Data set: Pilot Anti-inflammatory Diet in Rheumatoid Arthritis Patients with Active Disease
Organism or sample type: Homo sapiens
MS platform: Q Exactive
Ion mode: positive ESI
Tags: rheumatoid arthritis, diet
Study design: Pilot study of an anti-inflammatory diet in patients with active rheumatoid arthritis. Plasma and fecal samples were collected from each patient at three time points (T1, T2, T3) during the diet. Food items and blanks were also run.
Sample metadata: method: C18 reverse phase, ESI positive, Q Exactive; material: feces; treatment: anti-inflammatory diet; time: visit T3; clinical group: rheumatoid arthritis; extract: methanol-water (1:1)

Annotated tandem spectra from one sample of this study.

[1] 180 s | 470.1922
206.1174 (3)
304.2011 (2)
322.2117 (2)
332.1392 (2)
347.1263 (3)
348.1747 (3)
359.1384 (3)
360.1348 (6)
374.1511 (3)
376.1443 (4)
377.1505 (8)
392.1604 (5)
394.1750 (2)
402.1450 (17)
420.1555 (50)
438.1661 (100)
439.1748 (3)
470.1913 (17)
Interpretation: Ion C24H28N3O7+, likely [M+H]+ of C24H27N3O7; structure open.
Assigned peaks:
  470.1913 precursor
  438.1661 C23H24N3O6+ (loss of CH4O)
  420.1555 C23H22N3O5+ (loss of CH6O2)
  402.1450 C23H20N3O4+ (loss of CH8O3)
  392.1604 C22H22N3O4+ (loss of C2H6O3)
  377.1505 C22H21N2O4+ (loss of C2H7NO3)
  360.1348 C21H18N3O3+

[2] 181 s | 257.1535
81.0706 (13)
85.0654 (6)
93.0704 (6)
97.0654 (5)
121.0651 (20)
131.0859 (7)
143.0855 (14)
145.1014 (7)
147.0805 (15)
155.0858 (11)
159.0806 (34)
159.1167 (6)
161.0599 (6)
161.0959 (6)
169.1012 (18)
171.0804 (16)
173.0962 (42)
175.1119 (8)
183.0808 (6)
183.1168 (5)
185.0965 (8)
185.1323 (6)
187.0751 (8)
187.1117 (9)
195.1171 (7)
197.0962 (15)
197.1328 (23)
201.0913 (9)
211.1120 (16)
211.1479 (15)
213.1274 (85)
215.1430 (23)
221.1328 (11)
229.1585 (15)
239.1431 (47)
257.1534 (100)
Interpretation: Ion formula C17H21O2+; adduct and structure open.
Assigned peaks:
  257.1534 precursor
  239.1431 C17H19O+ (loss of H2O)
  229.1585 C16H21O+ (loss of CO)
  221.1328 C17H17+ (loss of 2 H2O)
  215.1430 C15H19O+ (loss of C2H2O)
  213.1274 C15H17O+ (loss of C2H4O)
  211.1479 C16H19+ (loss of CH2O2)
  211.1120 C15H15O+ (loss of C2H6O)
  201.0913 C13H13O2+ (loss of C4H8)
  197.1328 C15H17+ (loss of C2H4O2)
  197.0962 C14H13O+ (loss of C3H8O)
  195.1171 C15H15+ (loss of C2H6O2)
  187.1117 C13H15O+ (loss of C4H6O)
  187.0751 C12H11O2+ (loss of C5H10)
  185.1323 C14H17+ (loss of C3H4O2)
  185.0965 C13H13O+ (loss of C4H8O)
  183.1168 C14H15+ (loss of C3H6O2)
  183.0808 C13H11O+ (loss of C4H10O)
  175.1119 C12H15O+ (loss of C5H6O)
  173.0962 C12H13O+ (loss of C5H8O)
  171.0804 C12H11O+ (loss of C5H10O)
  169.1012 C13H13+ (loss of C4H8O2)
  161.0959 C11H13O+ (loss of C6H8O)
  161.0599 C10H9O2+ (loss of C7H12)
  159.1167 C12H15+ (loss of C5H6O2)
  159.0806 C11H11O+ (loss of C6H10O)
  155.0858 C12H11+
  147.0805 C10H11O+
  145.1014 C11H13+
  143.0855 C11H11+
  131.0859 C10H11+
  121.0651 C8H9O+
  97.0654 C6H9O+
  93.0704 C7H9+
  85.0654 C5H9O+
  81.0706 C6H9+

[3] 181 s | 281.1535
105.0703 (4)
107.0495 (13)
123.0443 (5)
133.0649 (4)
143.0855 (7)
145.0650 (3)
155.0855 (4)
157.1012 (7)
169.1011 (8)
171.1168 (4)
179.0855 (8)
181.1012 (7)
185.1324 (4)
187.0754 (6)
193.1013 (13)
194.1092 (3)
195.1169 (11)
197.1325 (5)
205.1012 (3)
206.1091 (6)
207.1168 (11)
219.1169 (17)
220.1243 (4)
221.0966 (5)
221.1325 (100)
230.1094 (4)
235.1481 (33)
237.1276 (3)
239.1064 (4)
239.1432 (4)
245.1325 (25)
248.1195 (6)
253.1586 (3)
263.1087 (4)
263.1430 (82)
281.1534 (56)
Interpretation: Ion formula C19H21O2+; adduct and structure open.
Assigned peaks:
  281.1534 precursor
  263.1430 C19H19O+ (loss of H2O)
  245.1325 C19H17+ (loss of 2 H2O)
  239.1064 C16H15O2+ (loss of C3H6)
  235.1481 C18H19+ (loss of CH2O2)
  221.1325 C17H17+ (loss of C2H4O2)
  221.0966 C16H13O+ (loss of C3H8O)
  219.1169 C17H15+ (loss of C2H6O2)
  207.1168 C16H15+ (loss of C3H6O2)
  197.1325 C15H17+ (loss of C4H4O2)
  195.1169 C15H15+ (loss of C4H6O2)
  193.1013 C15H13+ (loss of C4H8O2)
  187.0754 C12H11O2+ (loss of C7H10)
  181.1012 C14H13+
  179.0855 C14H11+
  171.1168 C13H15+
  169.1011 C13H13+
  157.1012 C12H13+
  143.0855 C11H11+
  133.0649 C9H9O+
  123.0443 C7H7O2+
  107.0495 C7H7O+

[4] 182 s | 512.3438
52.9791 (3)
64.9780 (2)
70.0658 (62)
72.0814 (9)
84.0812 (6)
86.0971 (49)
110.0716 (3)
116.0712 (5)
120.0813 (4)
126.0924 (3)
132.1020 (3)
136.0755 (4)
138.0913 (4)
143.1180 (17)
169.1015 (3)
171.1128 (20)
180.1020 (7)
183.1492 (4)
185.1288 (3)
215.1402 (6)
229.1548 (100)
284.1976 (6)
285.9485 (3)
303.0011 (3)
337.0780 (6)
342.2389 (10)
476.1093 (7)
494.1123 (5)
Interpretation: Ion C25H46N5O6+, likely [M+H]+ of C25H45N5O6; structure open.
Assigned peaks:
  342.2389 C17H32N3O4+
  284.1976 C14H26N3O3+
  229.1548 C11H21N2O3+
  215.1402 C10H19N2O3+
  180.1020 C10H14NO2+
  171.1128 C8H15N2O2+
  143.1180 C7H15N2O+
  138.0913 C8H12NO+
  136.0755 C8H10NO+
  116.0712 C5H10NO2+
  86.0971 C5H12N+
  84.0812 C5H10N+
  72.0814 C4H10N+
  70.0658 C4H8N+

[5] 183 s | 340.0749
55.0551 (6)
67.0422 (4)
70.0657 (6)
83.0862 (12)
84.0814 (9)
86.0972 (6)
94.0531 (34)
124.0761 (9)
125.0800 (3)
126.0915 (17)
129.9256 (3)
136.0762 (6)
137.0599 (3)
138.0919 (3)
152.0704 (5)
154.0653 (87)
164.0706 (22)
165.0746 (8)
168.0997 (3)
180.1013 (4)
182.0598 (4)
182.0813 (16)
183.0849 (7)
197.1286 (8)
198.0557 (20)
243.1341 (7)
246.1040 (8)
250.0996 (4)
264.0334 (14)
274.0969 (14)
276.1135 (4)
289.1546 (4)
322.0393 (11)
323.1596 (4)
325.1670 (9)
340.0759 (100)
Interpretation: Ion C17H14N3O3S+, likely [M+H]+ of C17H13N3O3S; structure open.
Assigned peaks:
  340.0759 precursor
  276.1135 C17H14N3O+ (loss of O2S)
  274.0969 C17H12N3O+ (loss of H2O2S)
  198.0557 C12H8NO2+
  164.0706 C9H10NO2+
  94.0531 C5H6N2+•
  55.0551 C4H7+
Structure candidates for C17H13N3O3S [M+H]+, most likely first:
  0.46 1-methyl-2-oxo-N-(2-pyridinyl)-6-benzo[cd]indolesulfonamide, CN1C(=O)c2cccc3c(S(=O)(=O)Nc4ccccn4)ccc1c23
  0.54 none of these

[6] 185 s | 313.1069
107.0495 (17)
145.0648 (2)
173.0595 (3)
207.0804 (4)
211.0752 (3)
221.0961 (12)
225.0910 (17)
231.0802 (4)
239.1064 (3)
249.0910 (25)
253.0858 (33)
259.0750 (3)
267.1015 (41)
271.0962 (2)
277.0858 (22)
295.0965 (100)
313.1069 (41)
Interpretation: Ion C18H17O5+, likely [M+H]+ of C18H16O5; structure open.
Assigned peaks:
  313.1069 precursor
  295.0965 C18H15O4+ (loss of H2O)
  277.0858 C18H13O3+ (loss of 2 H2O)
  267.1015 C17H15O3+ (loss of CH2O2)
  253.0858 C16H13O3+ (loss of C2H4O2)
  249.0910 C17H13O2+ (loss of CH2O2 + H2O)
  231.0802 C17H11O+ (loss of CH6O4)
  225.0910 C15H13O2+ (loss of C3H4O3)
  221.0961 C16H13O+ (loss of C2H4O4)
  107.0495 C7H7O+

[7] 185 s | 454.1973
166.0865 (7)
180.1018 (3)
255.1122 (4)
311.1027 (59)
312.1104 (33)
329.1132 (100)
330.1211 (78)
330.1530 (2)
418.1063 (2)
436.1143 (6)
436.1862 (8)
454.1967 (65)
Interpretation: C24H28N3O6+ fits the precursor and fragments; [M+H]+ of C24H27N3O6. Structure not assigned.
Assigned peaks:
  454.1967 precursor
  436.1862 C24H26N3O5+ (loss of H2O)
  330.1211 C17H18N2O5+•
  329.1132 C17H17N2O5+
  312.1104 C17H16N2O4+•
  311.1027 C17H15N2O4+
  166.0865 C9H12NO2+

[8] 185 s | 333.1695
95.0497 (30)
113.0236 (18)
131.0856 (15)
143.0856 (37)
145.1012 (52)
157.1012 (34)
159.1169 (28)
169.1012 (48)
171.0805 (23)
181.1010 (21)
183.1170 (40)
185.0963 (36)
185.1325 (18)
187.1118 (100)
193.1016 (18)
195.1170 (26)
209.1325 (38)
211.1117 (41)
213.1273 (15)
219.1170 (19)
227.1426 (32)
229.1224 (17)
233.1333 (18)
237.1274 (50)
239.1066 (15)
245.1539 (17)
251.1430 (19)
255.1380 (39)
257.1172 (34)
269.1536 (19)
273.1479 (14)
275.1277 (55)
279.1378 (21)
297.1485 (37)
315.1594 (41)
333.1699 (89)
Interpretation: Ion formula C19H25O5+; adduct and structure open.
Assigned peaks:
  333.1699 precursor
  315.1594 C19H23O4+ (loss of H2O)
  297.1485 C19H21O3+ (loss of 2 H2O)
  279.1378 C19H19O2+ (loss of 3 H2O)
  275.1277 C16H19O4+ (loss of C3H6O)
  273.1479 C17H21O3+ (loss of C2H4O2)
  269.1536 C18H21O2+ (loss of CH2O2 + H2O)
  257.1172 C16H17O3+ (loss of C3H8O2)
  255.1380 C17H19O2+ (loss of C2H6O3)
  251.1430 C18H19O+ (loss of CH6O4)
  245.1539 C16H21O2+ (loss of C3H4O3)
  239.1066 C16H15O2+ (loss of C3H10O3)
  237.1274 C17H17O+ (loss of C2H8O4)
  233.1333 C18H17+
  229.1224 C15H17O2+
  227.1426 C16H19O+
  219.1170 C17H15+
  213.1273 C15H17O+
  211.1117 C15H15O+
  209.1325 C16H17+
  195.1170 C15H15+
  187.1118 C13H15O+
  185.1325 C14H17+
  185.0963 C13H13O+
  183.1170 C14H15+
  181.1010 C14H13+
  171.0805 C12H11O+
  169.1012 C13H13+
  159.1169 C12H15+
  157.1012 C12H13+
  145.1012 C11H13+
  143.0856 C11H11+
  131.0856 C10H11+
  113.0236 C5H5O3+
  95.0497 C6H7O+

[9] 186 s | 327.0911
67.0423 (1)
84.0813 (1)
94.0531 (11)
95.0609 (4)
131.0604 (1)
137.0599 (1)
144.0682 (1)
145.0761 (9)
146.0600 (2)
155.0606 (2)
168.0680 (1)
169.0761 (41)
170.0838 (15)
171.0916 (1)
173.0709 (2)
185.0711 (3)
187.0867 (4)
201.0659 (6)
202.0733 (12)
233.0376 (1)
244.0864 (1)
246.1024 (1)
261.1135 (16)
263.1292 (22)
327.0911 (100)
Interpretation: Ion C16H15N4O2S+, likely [M+H]+ of C16H14N4O2S; structure open.
Assigned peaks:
  327.0911 precursor
  263.1292 C16H15N4+ (loss of O2S)
  261.1135 C16H13N4+ (loss of H2O2S)
  202.0733 C11H10N2O2+•
  201.0659 C11H9N2O2+
  187.0867 C11H11N2O+
  185.0711 C11H9N2O+
  173.0709 C10H9N2O+
  170.0838 C11H10N2+•
  146.0600 C9H8NO+
  145.0761 C9H9N2+
  95.0609 C5H7N2+
  94.0531 C5H6N2+•

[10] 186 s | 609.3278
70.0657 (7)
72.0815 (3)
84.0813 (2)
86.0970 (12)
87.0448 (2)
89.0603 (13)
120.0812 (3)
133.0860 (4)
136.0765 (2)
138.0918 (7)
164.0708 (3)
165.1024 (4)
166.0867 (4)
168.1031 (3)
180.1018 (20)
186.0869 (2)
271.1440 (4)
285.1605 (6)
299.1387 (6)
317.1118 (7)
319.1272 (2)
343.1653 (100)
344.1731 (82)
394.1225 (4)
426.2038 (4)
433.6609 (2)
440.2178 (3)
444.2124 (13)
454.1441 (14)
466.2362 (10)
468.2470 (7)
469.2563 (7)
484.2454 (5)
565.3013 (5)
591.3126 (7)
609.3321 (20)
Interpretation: Ion formula C33H45N4O7+; adduct and structure open.
Assigned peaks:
  609.3321 precursor
  565.3013 C31H41N4O6+ (loss of C2H4O)
  484.2454 C26H34N3O6+
  444.2124 C23H30N3O6+
  344.1731 C19H24N2O4+•
  343.1653 C19H23N2O4+
  299.1387 C17H19N2O3+
  285.1605 C17H21N2O2+
  180.1018 C10H14NO2+
  166.0867 C9H12NO2+
  165.1024 C9H13N2O+
  138.0918 C8H12NO+
  86.0970 C5H12N+
  70.0657 C4H8N+

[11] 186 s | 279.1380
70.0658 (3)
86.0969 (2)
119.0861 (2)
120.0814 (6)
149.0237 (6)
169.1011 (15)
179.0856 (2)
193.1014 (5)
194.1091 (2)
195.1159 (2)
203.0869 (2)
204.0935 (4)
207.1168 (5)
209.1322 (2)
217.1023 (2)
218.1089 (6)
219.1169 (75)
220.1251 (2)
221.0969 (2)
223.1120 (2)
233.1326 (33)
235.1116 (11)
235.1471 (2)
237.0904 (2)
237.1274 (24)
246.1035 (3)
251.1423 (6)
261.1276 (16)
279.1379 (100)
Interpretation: Ion formula C19H19O2+; adduct and structure open. May be an in-source fragment. May be an in-source fragment of 8.
Assigned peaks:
  279.1379 precursor
  261.1276 C19H17O+ (loss of H2O)
  237.1274 C17H17O+ (loss of C2H2O)
  235.1116 C17H15O+ (loss of C2H4O)
  233.1326 C18H17+ (loss of CH2O2)
  219.1169 C17H15+ (loss of C2H4O2)
  207.1168 C16H15+ (loss of C3H4O2)
  193.1014 C15H13+ (loss of C4H6O2)
  169.1011 C13H13+

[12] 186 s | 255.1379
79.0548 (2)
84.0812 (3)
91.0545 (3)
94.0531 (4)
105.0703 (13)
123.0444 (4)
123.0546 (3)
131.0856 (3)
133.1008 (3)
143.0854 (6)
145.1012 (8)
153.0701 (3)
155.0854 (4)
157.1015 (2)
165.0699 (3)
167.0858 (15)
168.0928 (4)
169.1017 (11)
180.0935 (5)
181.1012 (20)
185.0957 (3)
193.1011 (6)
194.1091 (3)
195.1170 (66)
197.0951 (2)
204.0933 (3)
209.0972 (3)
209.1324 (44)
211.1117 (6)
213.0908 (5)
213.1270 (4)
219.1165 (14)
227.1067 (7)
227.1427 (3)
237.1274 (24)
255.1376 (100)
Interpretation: Ion formula C17H19O2+; adduct and structure open. May be an in-source fragment. Possibly an in-source product of 8.
Assigned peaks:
  255.1376 precursor
  237.1274 C17H17O+ (loss of H2O)
  227.1067 C15H15O2+ (loss of C2H4)
  219.1165 C17H15+ (loss of 2 H2O)
  213.1270 C15H17O+ (loss of C2H2O)
  213.0908 C14H13O2+ (loss of C3H6)
  211.1117 C15H15O+ (loss of C2H4O)
  209.1324 C16H17+ (loss of CH2O2)
  209.0972 C15H13O+ (loss of C2H6O)
  195.1170 C15H15+ (loss of C2H4O2)
  193.1011 C15H13+ (loss of C2H6O2)
  185.0957 C13H13O+ (loss of C4H6O)
  181.1012 C14H13+ (loss of C3H6O2)
  169.1017 C13H13+ (loss of C4H6O2)
  167.0858 C13H11+ (loss of C4H8O2)
  155.0854 C12H11+
  153.0701 C12H9+
  145.1012 C11H13+
  143.0854 C11H11+
  131.0856 C10H11+
  123.0444 C7H7O2+
  105.0703 C8H9+
  91.0545 C7H7+

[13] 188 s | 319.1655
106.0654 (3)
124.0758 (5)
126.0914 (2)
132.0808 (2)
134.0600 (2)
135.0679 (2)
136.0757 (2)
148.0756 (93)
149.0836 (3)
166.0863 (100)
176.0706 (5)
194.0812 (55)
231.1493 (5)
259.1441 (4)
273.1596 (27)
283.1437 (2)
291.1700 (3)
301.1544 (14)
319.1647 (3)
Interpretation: Ion C17H23N2O4+, likely [M+H]+ of C17H22N2O4; structure open.
Assigned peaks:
  319.1647 precursor
  301.1544 C17H21N2O3+ (loss of H2O)
  273.1596 C16H21N2O2+ (loss of CH2O2)
  231.1493 C14H19N2O+ (loss of C3H4O3)
  194.0812 C10H12NO3+
  176.0706 C10H10NO2+
  166.0863 C9H12NO2+
  148.0756 C9H10NO+
  124.0758 C7H10NO+

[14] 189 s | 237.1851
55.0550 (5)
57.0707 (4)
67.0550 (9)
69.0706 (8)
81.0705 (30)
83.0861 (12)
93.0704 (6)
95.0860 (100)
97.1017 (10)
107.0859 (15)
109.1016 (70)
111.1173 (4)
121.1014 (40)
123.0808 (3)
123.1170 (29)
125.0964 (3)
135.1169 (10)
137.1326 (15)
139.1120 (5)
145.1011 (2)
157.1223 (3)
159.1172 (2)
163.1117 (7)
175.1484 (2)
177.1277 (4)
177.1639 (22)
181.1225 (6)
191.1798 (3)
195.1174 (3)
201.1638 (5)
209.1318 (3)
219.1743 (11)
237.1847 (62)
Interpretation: Ion formula C15H25O2+; adduct and structure open.
Assigned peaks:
  237.1847 precursor
  219.1743 C15H23O+ (loss of H2O)
  201.1638 C15H21+ (loss of 2 H2O)
  181.1225 C11H17O2+ (loss of C4H8)
  177.1639 C13H21+ (loss of C2H4O2)
  163.1117 C11H15O+ (loss of C4H10O)
  139.1120 C9H15O+ (loss of C6H10O)
  137.1326 C10H17+
  135.1169 C10H15+
  123.1170 C9H15+
  121.1014 C9H13+
  109.1016 C8H13+
  107.0859 C8H11+
  97.1017 C7H13+
  95.0860 C7H11+
  93.0704 C7H9+
  83.0861 C6H11+
  81.0705 C6H9+
  69.0706 C5H9+
  67.0550 C5H7+
  55.0550 C4H7+

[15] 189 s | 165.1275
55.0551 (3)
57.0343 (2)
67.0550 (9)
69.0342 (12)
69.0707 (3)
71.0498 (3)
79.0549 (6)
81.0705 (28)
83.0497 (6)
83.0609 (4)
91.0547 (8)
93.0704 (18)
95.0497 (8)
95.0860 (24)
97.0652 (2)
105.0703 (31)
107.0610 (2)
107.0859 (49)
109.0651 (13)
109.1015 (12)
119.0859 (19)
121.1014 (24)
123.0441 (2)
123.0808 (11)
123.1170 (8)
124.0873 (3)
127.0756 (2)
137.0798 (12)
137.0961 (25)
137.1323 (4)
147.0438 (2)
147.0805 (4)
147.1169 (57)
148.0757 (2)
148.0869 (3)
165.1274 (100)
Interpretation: Ion formula C11H17O+; adduct and structure open. Likely class: Organooxygen compounds.
Assigned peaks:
  165.1274 precursor
  147.1169 C11H15+ (loss of H2O)
  137.1323 C10H17+ (loss of CO)
  137.0961 C9H13O+ (loss of C2H4)
  123.1170 C9H15+ (loss of C2H2O)
  123.0808 C8H11O+ (loss of C3H6)
  121.1014 C9H13+ (loss of C2H4O)
  119.0859 C9H11+ (loss of C2H6O)
  109.1015 C8H13+ (loss of C3H4O)
  109.0651 C7H9O+ (loss of C4H8)
  107.0859 C8H11+ (loss of C3H6O)
  105.0703 C8H9+ (loss of C3H8O)
  97.0652 C6H9O+ (loss of C5H8)
  95.0860 C7H11+ (loss of C4H6O)
  95.0497 C6H7O+ (loss of C5H10)
  93.0704 C7H9+ (loss of C4H8O)
  91.0547 C7H7+ (loss of C4H10O)
  83.0497 C5H7O+ (loss of C6H10)
  81.0705 C6H9+ (loss of C5H8O)
  79.0549 C6H7+ (loss of C5H10O)
  71.0498 C4H7O+ (loss of C7H10)
  69.0707 C5H9+ (loss of C6H8O)
  69.0342 C4H5O+ (loss of C7H12)
  67.0550 C5H7+ (loss of C6H10O)
  57.0343 C3H5O+
  55.0551 C4H7+

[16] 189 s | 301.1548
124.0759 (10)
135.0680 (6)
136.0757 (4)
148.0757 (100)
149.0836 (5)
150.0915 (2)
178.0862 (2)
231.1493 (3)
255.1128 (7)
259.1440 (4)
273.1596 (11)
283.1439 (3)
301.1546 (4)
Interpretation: Ion formula C17H21N2O3+; adduct and structure open. May be an in-source fragment.
Assigned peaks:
  301.1546 precursor
  273.1596 C16H21N2O2+ (loss of CO)
  259.1440 C15H19N2O2+ (loss of C2H2O)
  255.1128 C15H15N2O2+ (loss of C2H6O)
  148.0757 C9H10NO+
  136.0757 C8H10NO+
  124.0759 C7H10NO+

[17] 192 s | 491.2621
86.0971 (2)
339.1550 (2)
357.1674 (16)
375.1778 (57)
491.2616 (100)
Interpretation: Ion C25H40NaO8+, likely [M+Na]+ of C25H40O8; structure open.
Assigned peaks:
  491.2616 precursor
  375.1778 C19H28NaO6+
  357.1674 C19H26NaO5+

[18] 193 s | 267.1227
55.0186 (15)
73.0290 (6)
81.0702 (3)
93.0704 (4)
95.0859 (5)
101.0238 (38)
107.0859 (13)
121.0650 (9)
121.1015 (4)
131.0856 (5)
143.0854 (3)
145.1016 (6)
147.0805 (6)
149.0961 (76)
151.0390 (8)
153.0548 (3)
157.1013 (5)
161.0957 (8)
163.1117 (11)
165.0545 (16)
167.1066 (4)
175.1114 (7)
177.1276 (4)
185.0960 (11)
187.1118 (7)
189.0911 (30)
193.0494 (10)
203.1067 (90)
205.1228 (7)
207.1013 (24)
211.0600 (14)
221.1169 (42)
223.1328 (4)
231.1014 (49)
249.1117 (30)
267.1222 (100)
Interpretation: Best ion formula, uncertain: C14H19O5+.
Assigned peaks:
  267.1222 precursor
  249.1117 C14H17O4+ (loss of H2O)
  231.1014 C14H15O3+ (loss of 2 H2O)
  223.1328 C13H19O3+ (loss of CO2)
  221.1169 C13H17O3+ (loss of CH2O2)
  211.0600 C10H11O5+ (loss of C4H8)
  207.1013 C12H15O3+ (loss of C2H4O2)
  205.1228 C13H17O2+ (loss of CH2O3)
  203.1067 C13H15O2+ (loss of CH2O2 + H2O)
  193.0494 C10H9O4+ (loss of C4H10O)
  189.0911 C12H13O2+ (loss of C2H6O3)
  187.1118 C13H15O+ (loss of CH4O4)
  185.0960 C13H13O+ (loss of CH6O4)
  175.1114 C12H15O+ (loss of C2H4O4)
  167.1066 C10H15O2+
  165.0545 C9H9O3+
  163.1117 C11H15O+
  161.0957 C11H13O+
  157.1013 C12H13+
  151.0390 C8H7O3+
  149.0961 C10H13O+
  147.0805 C10H11O+
  145.1016 C11H13+
  131.0856 C10H11+
  121.1015 C9H13+
  121.0650 C8H9O+
  107.0859 C8H11+
  101.0238 C4H5O3+
  95.0859 C7H11+
  93.0704 C7H9+
  73.0290 C3H5O2+
  55.0186 C3H3O+
